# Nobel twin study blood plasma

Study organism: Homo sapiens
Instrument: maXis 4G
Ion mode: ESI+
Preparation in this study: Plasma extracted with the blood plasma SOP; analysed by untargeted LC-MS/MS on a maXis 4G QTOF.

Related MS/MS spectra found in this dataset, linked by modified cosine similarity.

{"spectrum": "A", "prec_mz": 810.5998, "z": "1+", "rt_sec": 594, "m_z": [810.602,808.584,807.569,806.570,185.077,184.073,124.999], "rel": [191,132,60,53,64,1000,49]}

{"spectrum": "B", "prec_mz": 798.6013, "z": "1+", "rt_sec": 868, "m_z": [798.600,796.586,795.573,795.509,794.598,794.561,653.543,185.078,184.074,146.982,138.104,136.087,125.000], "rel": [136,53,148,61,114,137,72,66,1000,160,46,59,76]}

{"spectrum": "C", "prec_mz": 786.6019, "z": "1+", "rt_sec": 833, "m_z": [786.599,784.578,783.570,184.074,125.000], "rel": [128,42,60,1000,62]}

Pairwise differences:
A = C +C2 (23.998)
A = B +C (11.998)

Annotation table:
A: Ion C46H85NO8P+, likely [M+H]+ of C46H84NO8P; structure open. Class: Glycerophospholipids. Confidence 0.98.
C: Composition C44H85NO8P+; not identified further. Class: Glycerophospholipids. Confidence 1.00.
B: Ion C45H85NO8P+, likely [M+H]+ of C45H84NO8P; structure open. Class: Glycerophospholipids.
